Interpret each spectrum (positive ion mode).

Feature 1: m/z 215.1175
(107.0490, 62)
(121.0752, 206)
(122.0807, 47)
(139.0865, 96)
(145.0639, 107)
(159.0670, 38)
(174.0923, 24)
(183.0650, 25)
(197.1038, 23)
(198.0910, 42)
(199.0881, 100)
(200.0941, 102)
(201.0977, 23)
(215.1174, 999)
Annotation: Likely formula C13H14N2O ([M+H]+, ion C13H15N2O+). (p = 0.97). Observed at 5.8 min.
Peak formulas, by exact mass: 107.0490 C7H7O+ loss of C6H8N2 | 121.0752 C7H9N2+ loss of C6H6O | 139.0865 C7H11N2O+ loss of C6H4 | 145.0639 C10H9O+ loss of C3H6N2 | 159.0670 C10H9NO+• | 198.0910 C13H12NO+ loss of NH3 | 200.0941 C12H12N2O+• | 215.1174 C13H15N2O+ precursor

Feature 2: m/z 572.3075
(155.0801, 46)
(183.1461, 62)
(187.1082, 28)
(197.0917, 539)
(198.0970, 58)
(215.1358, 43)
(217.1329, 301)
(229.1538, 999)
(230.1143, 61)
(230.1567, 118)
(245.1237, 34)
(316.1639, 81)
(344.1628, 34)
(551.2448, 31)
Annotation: Likely formula C29H41N5O7 ([M+H]+, ion C29H42N5O7+). (p = 0.96). Observed at 5.9 min.
Peak formulas, by exact mass: 155.0801 C7H11N2O2+ | 197.0917 C9H13N2O3+ | 217.1329 C13H17N2O+ | 229.1538 C11H21N2O3+ | 316.1639 C17H22N3O3+

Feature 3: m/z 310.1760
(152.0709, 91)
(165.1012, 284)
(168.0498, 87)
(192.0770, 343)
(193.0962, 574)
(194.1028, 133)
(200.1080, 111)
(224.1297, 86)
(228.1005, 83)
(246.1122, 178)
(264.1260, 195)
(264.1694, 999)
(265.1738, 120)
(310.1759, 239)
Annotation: Likely formula C15H23N3O4 ([M+H]+, ion C15H24N3O4+). Likely class: Carboxylic acids and derivatives. (p = 0.91). Observed at 8.4 min.
Peak formulas, by exact mass: 165.1012 C9H13N2O+ loss of C6H11NO3 | 192.0770 C11H12O3+• | 193.0962 C10H13N2O2+ loss of C5H11NO2 | 228.1005 C14H14NO2+ loss of CH10N2O2 | 246.1122 C14H16NO3+ loss of CH8N2O | 264.1694 C14H22N3O2+ loss of CH2O2 | 310.1759 C15H24N3O4+ precursor

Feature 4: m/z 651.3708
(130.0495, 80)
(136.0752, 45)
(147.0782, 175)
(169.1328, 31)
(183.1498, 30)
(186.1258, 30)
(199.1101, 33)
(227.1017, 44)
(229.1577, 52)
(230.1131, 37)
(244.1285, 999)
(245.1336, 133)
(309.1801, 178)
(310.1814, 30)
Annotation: The ion is C31H51N6O9+. (p = 0.95). Observed at 6.7 min.
Peak formulas, by exact mass: 130.0495 C5H8NO3+ | 136.0752 C8H10NO+ | 147.0782 C8H9N3+• | 227.1017 C10H15N2O4+ | 229.1577 C16H21O+ | 244.1285 C10H18N3O4+

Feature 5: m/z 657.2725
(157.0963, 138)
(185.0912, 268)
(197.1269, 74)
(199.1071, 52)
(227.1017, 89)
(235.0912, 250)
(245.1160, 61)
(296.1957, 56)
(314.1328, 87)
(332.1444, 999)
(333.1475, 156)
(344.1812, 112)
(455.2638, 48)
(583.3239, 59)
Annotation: Likely formula C27H40N6O13 ([M+H]+, ion C27H41N6O13+). Likely class: Peptidomimetics. (p = 0.93). Observed at 5.3 min.
Candidates for C27H40N6O13 [M+H]+, with the chance of each: CC(C)C(NC(=O)C(CC(=O)O)NC(=O)C1CCC(=O)N1)C(=O)N1CCCC1C(=O)NC(CO)C(=O)NC(CCC(=O)O)C(=O)O (in silico) (0.22) | none of these (0.78)
Peak formulas, by exact mass: 157.0963 C7H13N2O2+ | 185.0912 C8H13N2O3+ | 197.1269 C10H17N2O2+ | 199.1071 C9H15N2O3+ | 227.1017 C10H15N2O4+ | 235.0912 C8H15N2O6+ | 245.1160 C15H17O3+ | 296.1957 C15H26N3O3+ | 314.1328 C13H20N3O6+ | 332.1444 C13H22N3O7+

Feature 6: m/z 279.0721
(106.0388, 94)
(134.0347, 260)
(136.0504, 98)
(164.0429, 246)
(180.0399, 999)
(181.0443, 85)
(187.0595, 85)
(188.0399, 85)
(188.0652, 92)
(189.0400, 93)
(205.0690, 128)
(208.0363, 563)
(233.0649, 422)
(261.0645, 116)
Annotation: Best ion formula, uncertain: C11H11N4O5+. (p = 0.73). Observed at 7.4 min.
Candidates for C11H10N4O5 [M+H]+, with the chance of each: CC(NC(=O)c1ccc2[nH]c(=O)c(=O)[nH]c2n1)C(=O)O (in silico) (0.15) | none of these (0.85)
Peak formulas, by exact mass: 106.0388 C5H4N3+ loss of C6H7NO5 | 134.0347 C6H4N3O+ loss of C5H7NO4 | 136.0504 C6H6N3O+ loss of C5H5NO4 | 180.0399 C7H6N3O3+ loss of C4H5NO2 | 189.0400 C8H5N4O2+ loss of C3H6O3 | 233.0649 C10H9N4O3+ loss of CH2O2

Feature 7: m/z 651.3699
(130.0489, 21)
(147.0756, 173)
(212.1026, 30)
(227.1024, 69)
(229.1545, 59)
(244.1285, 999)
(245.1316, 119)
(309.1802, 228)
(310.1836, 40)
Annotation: The ion is C31H51N6O9+. (p = 0.95). Observed at 6.9 min.
Peak formulas, by exact mass: 147.0756 C5H11N2O3+ | 229.1545 C11H21N2O3+ | 244.1285 C10H18N3O4+

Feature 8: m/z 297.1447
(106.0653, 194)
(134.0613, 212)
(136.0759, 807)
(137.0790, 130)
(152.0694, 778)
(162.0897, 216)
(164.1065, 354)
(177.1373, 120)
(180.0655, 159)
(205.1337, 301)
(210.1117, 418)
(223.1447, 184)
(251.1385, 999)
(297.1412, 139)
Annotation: Likely formula C14H20N2O5 ([M+H]+, ion C14H21N2O5+). Likely class: Carboxylic acids and derivatives. (p = 0.95). Observed at 6.5 min.
Peak formulas, by exact mass: 106.0653 C7H8N+ loss of C7H13NO5 | 136.0759 C8H10NO+ loss of C6H11NO4 | 152.0694 C8H10NO2+ loss of C6H11NO3 | 162.0897 C10H12NO+ loss of C4H9NO4 | 164.1065 C10H14NO+ loss of C4H7NO4 | 177.1373 C11H17N2+ loss of C3H4O5 | 180.0655 C9H10NO3+ loss of C5H11NO2 | 210.1117 C11H16NO3+ loss of C3H5NO2 | 251.1385 C13H19N2O3+ loss of CH2O2 | 297.1412 C14H21N2O5+ precursor

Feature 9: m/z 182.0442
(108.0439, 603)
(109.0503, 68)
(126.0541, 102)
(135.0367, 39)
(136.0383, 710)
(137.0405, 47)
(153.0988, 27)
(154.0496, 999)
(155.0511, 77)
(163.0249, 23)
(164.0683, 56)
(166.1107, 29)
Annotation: Likely formula C8H7NO4 ([M+H]+, ion C8H8NO4+). (p = 0.94). Observed at 6.6 min.
Peak formulas, by exact mass: 108.0439 C6H6NO+ loss of C2H2O3 | 126.0541 C6H8NO2+ loss of C2O2 | 136.0383 C7H6NO2+ loss of CH2O2 | 154.0496 C7H8NO3+ loss of CO

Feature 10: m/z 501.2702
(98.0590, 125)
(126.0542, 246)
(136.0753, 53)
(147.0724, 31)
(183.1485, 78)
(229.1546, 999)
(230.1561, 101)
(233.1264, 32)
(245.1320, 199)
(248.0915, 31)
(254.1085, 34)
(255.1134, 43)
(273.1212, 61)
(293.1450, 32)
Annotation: Likely formula C26H36N4O6 ([M+H]+, ion C26H37N4O6+). (p = 0.93). Observed at 6.2 min.
Candidates for C26H36N4O6 [M+H]+, with the chance of each: CCC(C)C(NC(=O)C1CCCN1C(=O)C(Cc1ccccc1)NC(=O)C1CCCN1C=O)C(=O)O (in silico) (0.14) | CC(C)CC(NC(=O)C1CCCN1C(=O)C(Cc1ccccc1)NC(=O)C1CCCN1C=O)C(=O)O (in silico) (0.07) | none of these (0.79)
Peak formulas, by exact mass: 98.0590 C5H8NO+ | 126.0542 C6H8NO2+ | 136.0753 C8H10NO+ | 183.1485 C10H19N2O+ | 229.1546 C11H21N2O3+ | 245.1320 C19H17+ | 273.1212 C15H17N2O3+

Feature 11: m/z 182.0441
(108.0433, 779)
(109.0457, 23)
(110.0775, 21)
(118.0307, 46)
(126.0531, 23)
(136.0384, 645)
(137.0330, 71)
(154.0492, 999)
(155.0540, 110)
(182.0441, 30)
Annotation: Likely formula C8H7NO4 ([M+H]+, ion C8H8NO4+). (p = 0.94). Observed at 7.0 min.
Peak formulas, by exact mass: 108.0433 C6H6NO+ loss of C2H2O3 | 136.0384 C7H6NO2+ loss of CH2O2 | 154.0492 C7H8NO3+ loss of CO | 182.0441 C8H8NO4+ precursor

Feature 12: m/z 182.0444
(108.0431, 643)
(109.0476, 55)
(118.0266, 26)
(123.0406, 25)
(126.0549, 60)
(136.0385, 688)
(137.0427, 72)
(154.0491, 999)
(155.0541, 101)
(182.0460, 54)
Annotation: Likely formula C8H7NO4 ([M+H]+, ion C8H8NO4+). (p = 0.94). Observed at 8.1 min.
Peak formulas, by exact mass: 108.0431 C6H6NO+ loss of C2H2O3 | 126.0549 C6H8NO2+ loss of C2O2 | 136.0385 C7H6NO2+ loss of CH2O2 | 154.0491 C7H8NO3+ loss of CO | 182.0460 C8H8NO4+ precursor

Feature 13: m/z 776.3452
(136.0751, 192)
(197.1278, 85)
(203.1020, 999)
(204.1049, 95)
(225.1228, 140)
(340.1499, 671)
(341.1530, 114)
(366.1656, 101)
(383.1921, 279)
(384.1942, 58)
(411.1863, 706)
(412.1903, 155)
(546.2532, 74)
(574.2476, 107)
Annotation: Likely formula C35H49N7O13 ([M+H]+, ion C35H50N7O13+). Likely class: Polypeptides. (p = 0.96). Observed at 5.7 min.
Candidates for C35H49N7O13 [M+H]+, with the chance of each: CC(C)CC(NC(=O)C1CCC(=O)N1)C(=O)NC(CC(=O)O)C(=O)NC(C)C(=O)NC(Cc1ccc(O)cc1)C(=O)N1CCCC1C(=O)NC(CO)C(=O)O (in silico) (0.10) | none of these (0.90)
Peak formulas, by exact mass: 136.0751 C8H10NO+ | 197.1278 C10H17N2O2+ | 203.1020 C8H15N2O4+ | 225.1228 C11H17N2O3+ | 411.1863 C18H27N4O7+

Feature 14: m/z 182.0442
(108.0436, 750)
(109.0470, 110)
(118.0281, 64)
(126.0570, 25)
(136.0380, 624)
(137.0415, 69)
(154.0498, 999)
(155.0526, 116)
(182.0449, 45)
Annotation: Likely formula C8H7NO4 ([M+H]+, ion C8H8NO4+). (p = 0.94). Observed at 8.6 min.
Peak formulas, by exact mass: 108.0436 C6H6NO+ loss of C2H2O3 | 118.0281 C7H4NO+ loss of CH2O2 + H2O | 136.0380 C7H6NO2+ loss of CH2O2 | 154.0498 C7H8NO3+ loss of CO | 182.0449 C8H8NO4+ precursor

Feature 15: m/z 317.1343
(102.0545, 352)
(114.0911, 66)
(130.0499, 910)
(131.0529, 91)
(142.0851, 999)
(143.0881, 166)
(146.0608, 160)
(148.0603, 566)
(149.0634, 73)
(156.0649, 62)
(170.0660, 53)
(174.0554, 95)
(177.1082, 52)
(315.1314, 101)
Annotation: Likely formula C13H20N2O7 ([M+H]+, ion C13H21N2O7+). Likely class: Carboxylic acids and derivatives. (p = 0.96). Observed at 5.3 min.
Peak formulas, by exact mass: 102.0545 C4H8NO2+ | 114.0911 C6H12NO+ | 130.0499 C5H8NO3+ loss of C8H13NO4 | 142.0851 C7H12NO2+ loss of C6H9NO5 | 148.0603 C5H10NO4+ loss of C8H11NO3 | 156.0649 C7H10NO3+ loss of C6H11NO4 | 170.0660 C4H12NO6+ loss of C9H9NO

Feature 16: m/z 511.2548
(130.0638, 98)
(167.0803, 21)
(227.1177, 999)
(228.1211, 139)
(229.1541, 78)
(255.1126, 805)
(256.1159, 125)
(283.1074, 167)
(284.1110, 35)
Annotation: Likely formula C27H34N4O6 ([M+H]+, ion C27H35N4O6+). (p = 0.95). Observed at 6.5 min.
Peak formulas, by exact mass: 130.0638 C9H8N+ | 227.1177 C14H15N2O+ | 229.1541 C11H21N2O3+ | 255.1126 C15H15N2O2+ | 283.1074 C16H15N2O3+

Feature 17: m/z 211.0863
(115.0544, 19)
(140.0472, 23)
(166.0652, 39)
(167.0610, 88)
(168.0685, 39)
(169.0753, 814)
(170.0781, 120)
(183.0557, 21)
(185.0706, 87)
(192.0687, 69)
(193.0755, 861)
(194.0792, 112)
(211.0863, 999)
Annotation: 1-acetyl beta carboline, C13H10N2O, [M+H]+, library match (level 2). SMILES CC(=O)c1nccc2c1[nH]c1ccccc12. Compound class: Alkaloids and derivatives > Harmala alkaloids. Observed at 7.3 min.
Peak formulas, by exact mass: 166.0652 C12H8N+ loss of CH3NO | 169.0753 C11H9N2+ loss of C2H2O | 185.0706 C11H9N2O+ loss of C2H2 | 193.0755 C13H9N2+ loss of H2O | 211.0863 C13H11N2O+ precursor

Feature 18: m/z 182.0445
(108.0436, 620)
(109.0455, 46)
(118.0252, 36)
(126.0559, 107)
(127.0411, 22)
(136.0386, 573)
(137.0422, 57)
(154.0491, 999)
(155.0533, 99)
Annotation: Likely formula C8H7NO4 ([M+H]+, ion C8H8NO4+). (p = 0.94). Observed at 8.6 min.
Peak formulas, by exact mass: 108.0436 C6H6NO+ loss of C2H2O3 | 136.0386 C7H6NO2+ loss of CH2O2 | 154.0491 C7H8NO3+ loss of CO

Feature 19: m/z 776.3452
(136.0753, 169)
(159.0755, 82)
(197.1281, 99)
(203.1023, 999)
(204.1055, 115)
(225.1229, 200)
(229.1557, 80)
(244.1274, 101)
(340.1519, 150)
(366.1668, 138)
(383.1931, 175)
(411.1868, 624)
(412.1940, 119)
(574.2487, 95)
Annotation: Likely formula C35H49N7O13 ([M+H]+, ion C35H50N7O13+). Likely class: Polypeptides. (p = 0.92). Observed at 7.4 min.
Candidates for C35H49N7O13 [M+H]+, with the chance of each: CC(C)CC(NC(=O)C1CCC(=O)N1)C(=O)NC(CC(=O)O)C(=O)NC(C)C(=O)NC(Cc1ccc(O)cc1)C(=O)N1CCCC1C(=O)NC(CO)C(=O)O (in silico) (0.10) | none of these (0.90)
Peak formulas, by exact mass: 136.0753 C8H10NO+ | 159.0755 C6H11N2O3+ | 197.1281 C10H17N2O2+ | 225.1229 C11H17N2O3+ | 244.1274 C10H18N3O4+ | 340.1519 C20H22NO4+ | 412.1940 C20H30NO8+

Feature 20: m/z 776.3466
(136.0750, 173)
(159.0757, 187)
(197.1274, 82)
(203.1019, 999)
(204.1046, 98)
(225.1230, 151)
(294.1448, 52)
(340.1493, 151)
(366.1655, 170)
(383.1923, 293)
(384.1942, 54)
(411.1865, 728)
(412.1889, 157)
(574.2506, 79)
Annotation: Likely formula C35H49N7O13 ([M+H]+, ion C35H50N7O13+). Likely class: Polypeptides. (p = 0.95). Observed at 6.9 min.
Candidates for C35H49N7O13 [M+H]+, with the chance of each: CC(C)CC(NC(=O)C1CCC(=O)N1)C(=O)NC(CC(=O)O)C(=O)NC(C)C(=O)NC(Cc1ccc(O)cc1)C(=O)N1CCCC1C(=O)NC(CO)C(=O)O (in silico) (0.10) | none of these (0.90)
Peak formulas, by exact mass: 136.0750 C8H10NO+ | 159.0757 C6H11N2O3+ | 197.1274 C10H17N2O2+ | 203.1019 C8H15N2O4+ | 225.1230 C11H17N2O3+ | 411.1865 C18H27N4O7+

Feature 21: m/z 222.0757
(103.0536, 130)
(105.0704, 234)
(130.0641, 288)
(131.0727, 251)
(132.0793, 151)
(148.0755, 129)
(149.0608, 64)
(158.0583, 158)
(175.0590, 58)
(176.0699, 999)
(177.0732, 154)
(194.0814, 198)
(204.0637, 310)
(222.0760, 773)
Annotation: Likely formula C11H11NO4 ([M+H]+, ion C11H12NO4+). (p = 0.96). Observed at 7.1 min.
Peak formulas, by exact mass: 103.0536 C8H7+ loss of C3H5NO4 | 130.0641 C9H8N+ loss of C2H4O4 | 131.0727 C9H9N+• | 132.0793 C9H10N+ loss of C2H2O4 | 148.0755 C9H10NO+ loss of C2H2O3 | 158.0583 C10H8NO+ loss of CH2O2 + H2O | 176.0699 C10H10NO2+ loss of CH2O2 | 204.0637 C11H10NO3+ loss of H2O | 222.0760 C11H12NO4+ precursor

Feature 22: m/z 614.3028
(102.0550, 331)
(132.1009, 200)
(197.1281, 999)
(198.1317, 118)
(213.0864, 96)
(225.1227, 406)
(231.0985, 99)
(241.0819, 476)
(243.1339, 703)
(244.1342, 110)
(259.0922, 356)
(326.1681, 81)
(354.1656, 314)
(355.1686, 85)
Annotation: The ion is C27H44N5O11+. (p = 0.91). Observed at 6.0 min.
Peak formulas, by exact mass: 102.0550 C4H8NO2+ | 132.1009 C6H14NO2+ | 197.1281 C10H17N2O2+ | 213.0864 C9H13N2O4+ | 225.1227 C11H17N2O3+ | 241.0819 C10H13N2O5+ | 243.1339 C11H19N2O4+ | 259.0922 C10H15N2O6+ | 326.1681 C15H24N3O5+

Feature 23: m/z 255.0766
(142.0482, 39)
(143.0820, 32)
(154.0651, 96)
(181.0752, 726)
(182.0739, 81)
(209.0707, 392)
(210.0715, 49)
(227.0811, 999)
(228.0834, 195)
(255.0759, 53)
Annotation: Likely formula C14H10N2O3 ([M+H]+, ion C14H11N2O3+). (p = 1.00). Observed at 7.0 min.
Candidates for C14H10N2O3 [M+H]+, with the chance of each: 9H-Pyrido(3,4-b)indole-3-carboxylic acid, 1-acetyl-, CC(=O)c1nc(C(=O)O)cc2c1[nH]c1ccccc12 (0.15) | O=C(O)c1cc2c([nH]c3ccccc32)c(C=CO)n1 (in silico) (0.10) | none of these (0.75)
Peak formulas, by exact mass: 154.0651 C11H8N+ loss of C3H3NO3 | 181.0752 C12H9N2+ loss of C2H2O3 | 209.0707 C13H9N2O+ loss of CH2O2 | 227.0811 C13H11N2O2+ loss of CO | 255.0759 C14H11N2O3+ precursor

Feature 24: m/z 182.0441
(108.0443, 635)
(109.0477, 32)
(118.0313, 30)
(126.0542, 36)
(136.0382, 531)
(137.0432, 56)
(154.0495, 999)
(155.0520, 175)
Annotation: Likely formula C8H7NO4 ([M+H]+, ion C8H8NO4+). (p = 0.94). Observed at 7.6 min.
Peak formulas, by exact mass: 108.0443 C6H6NO+ loss of C2H2O3 | 136.0382 C7H6NO2+ loss of CH2O2 | 154.0495 C7H8NO3+ loss of CO

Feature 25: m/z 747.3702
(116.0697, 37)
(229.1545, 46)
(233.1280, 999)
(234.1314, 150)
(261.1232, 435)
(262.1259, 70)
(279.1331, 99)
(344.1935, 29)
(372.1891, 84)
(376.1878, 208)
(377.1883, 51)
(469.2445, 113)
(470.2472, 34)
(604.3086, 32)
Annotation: Likely formula C39H50N6O9 ([M+H]+, ion C39H51N6O9+). Likely class: Polypeptides. (p = 0.96). Observed at 5.9 min.
Peak formulas, by exact mass: 229.1545 C11H21N2O3+ | 233.1280 C13H17N2O2+ | 261.1232 C14H17N2O3+ | 372.1891 C20H26N3O4+

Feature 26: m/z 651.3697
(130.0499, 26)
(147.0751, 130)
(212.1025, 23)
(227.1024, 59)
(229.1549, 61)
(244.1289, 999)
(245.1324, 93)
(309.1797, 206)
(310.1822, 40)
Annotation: The ion is C31H51N6O9+. (p = 0.95). Observed at 6.8 min.
Peak formulas, by exact mass: 147.0751 C5H11N2O3+ | 244.1289 C10H18N3O4+

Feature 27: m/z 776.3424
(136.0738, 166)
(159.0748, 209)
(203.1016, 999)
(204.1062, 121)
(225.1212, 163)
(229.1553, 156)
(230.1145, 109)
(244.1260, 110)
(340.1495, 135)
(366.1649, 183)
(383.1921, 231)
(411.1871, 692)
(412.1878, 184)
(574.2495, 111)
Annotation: Likely formula C35H49N7O13 ([M+H]+, ion C35H50N7O13+). Likely class: Polypeptides. (p = 0.91). Observed at 7.4 min.
Candidates for C35H49N7O13 [M+H]+, with the chance of each: CC(C)CC(NC(=O)C1CCC(=O)N1)C(=O)NC(CC(=O)O)C(=O)NC(C)C(=O)NC(Cc1ccc(O)cc1)C(=O)N1CCCC1C(=O)NC(CO)C(=O)O (in silico) (0.10) | none of these (0.90)
Peak formulas, by exact mass: 136.0738 C6H8N4+• | 203.1016 C8H15N2O4+ | 225.1212 C9H15N5O2+• | 229.1553 C14H19N3+• | 230.1145 C10H12N7+ | 244.1260 C8H16N6O3+•

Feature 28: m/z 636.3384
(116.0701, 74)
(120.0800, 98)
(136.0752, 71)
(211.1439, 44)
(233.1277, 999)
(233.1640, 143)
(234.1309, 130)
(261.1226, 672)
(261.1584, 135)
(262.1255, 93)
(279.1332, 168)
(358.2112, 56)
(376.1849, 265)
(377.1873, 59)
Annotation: Likely formula C34H45N5O7 ([M+H]+, ion C34H46N5O7+). (p = 1.00). Observed at 4.8 min.
Candidates for C34H45N5O7 [M+H]+, with the chance of each: CCC(C)C(NC(=O)C(N)Cc1ccccc1)C(=O)N1CCCC1C(=O)NC(Cc1ccc(O)cc1)C(=O)N1CCCC1C(=O)O (in silico) (0.07) | CC(C)CC(NC(=O)C(N)Cc1ccccc1)C(=O)N1CCCC1C(=O)NC(Cc1ccc(O)cc1)C(=O)N1CCCC1C(=O)O (in silico) (0.05) | none of these (0.88)
Peak formulas, by exact mass: 116.0701 C5H10NO2+ | 120.0800 C8H10N+ | 136.0752 C8H10NO+ | 211.1439 C11H19N2O2+ | 233.1277 C13H17N2O2+ | 233.1640 C14H21N2O+ | 261.1226 C14H17N2O3+ | 261.1584 C15H21N2O2+ | 279.1332 C14H19N2O4+ | 358.2112 C20H28N3O3+ | 376.1849 C19H26N3O5+

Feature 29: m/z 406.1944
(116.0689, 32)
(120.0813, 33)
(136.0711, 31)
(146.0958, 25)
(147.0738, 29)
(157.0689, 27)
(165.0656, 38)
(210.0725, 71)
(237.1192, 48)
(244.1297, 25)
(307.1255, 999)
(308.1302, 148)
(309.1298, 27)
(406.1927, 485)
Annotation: Likely formula C18H29N3O6 ([M+Na]+, ion C18H29N3NaO6+). (p = 0.95). Observed at 6.4 min.
Peak formulas, by exact mass: 210.0725 C8H13NNaO4+ loss of C10H16N2O2 | 237.1192 C10H18N2NaO3+ loss of C8H11NO3 | 307.1255 C13H20N2NaO5+ loss of C5H9NO | 406.1927 C18H29N3NaO6+ precursor

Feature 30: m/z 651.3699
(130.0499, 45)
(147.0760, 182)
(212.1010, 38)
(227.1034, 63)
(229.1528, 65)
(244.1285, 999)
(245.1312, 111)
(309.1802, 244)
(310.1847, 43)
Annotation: The ion is C31H51N6O9+. (p = 0.95). Observed at 6.8 min.
Peak formulas, by exact mass: 130.0499 C5H8NO3+ | 147.0760 C5H11N2O3+ | 227.1034 C11H11N6+ | 229.1528 C11H21N2O3+ | 244.1285 C10H18N3O4+

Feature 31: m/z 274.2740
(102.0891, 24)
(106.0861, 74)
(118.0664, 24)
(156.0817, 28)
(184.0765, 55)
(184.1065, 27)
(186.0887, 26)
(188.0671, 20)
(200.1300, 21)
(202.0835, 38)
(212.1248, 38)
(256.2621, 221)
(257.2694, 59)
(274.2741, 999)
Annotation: The ion is C16H36NO2+. (p = 0.99). Observed at 6.2 min.
Candidates for C16H32O2 [M+NH4]+, with the chance of each: Palmitic acid, CCCCCCCCCCCCCCCC(=O)O (0.24) | none of these (0.76)
Peak formulas, by exact mass: 106.0861 C4H12NO2+ loss of C12H24 | 256.2621 C16H34NO+ loss of H2O | 274.2741 C16H36NO2+ precursor

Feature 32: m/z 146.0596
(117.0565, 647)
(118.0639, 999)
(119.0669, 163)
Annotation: The ion is C9H8NO+. (p = 1.00). Observed at 5.7 min.
Peak formulas, by exact mass: 117.0565 C8H7N+• | 118.0639 C8H8N+ loss of CO

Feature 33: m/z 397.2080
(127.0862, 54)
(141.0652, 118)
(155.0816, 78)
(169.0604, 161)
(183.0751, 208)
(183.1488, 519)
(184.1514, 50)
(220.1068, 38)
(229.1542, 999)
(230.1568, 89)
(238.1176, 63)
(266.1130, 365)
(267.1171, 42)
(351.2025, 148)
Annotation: Likely formula C18H28N4O6 ([M+H]+, ion C18H29N4O6+). Likely class: Polypeptides. (p = 0.94). Observed at 4.8 min.
Candidates for C18H28N4O6 [M+H]+, with the chance of each: CCC(C)C(NC(=O)C1CCCN1C(=O)CNC(=O)C1CCC(=O)N1)C(=O)O (in silico) (0.18) | CC(C)CC(NC(=O)C1CCCN1C(=O)CNC(=O)C1CCC(=O)N1)C(=O)O (in silico) (0.05) | none of these (0.77)
Peak formulas, by exact mass: 127.0862 C6H11N2O+ | 141.0652 C6H9N2O2+ | 155.0816 C7H11N2O2+ | 169.0604 C7H9N2O3+ | 183.0751 C8H11N2O3+ | 183.1488 C10H19N2O+ | 229.1542 C11H21N2O3+ loss of C7H8N2O3 | 238.1176 C11H16N3O3+ loss of C7H13NO3 | 266.1130 C12H16N3O4+ loss of C6H13NO2 | 351.2025 C17H27N4O4+ loss of CH2O2

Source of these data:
Organism: Staphylococcus aureus
Instrument: maXis
Medium: BHI broth, anaerobic
Extract: methanol-water (4:1)
Strain: JE2
Time: day 8
Treatment: monoculture
Material: culture supernatant
Data set: C.acnes and S.aureus BHI coculture
Repository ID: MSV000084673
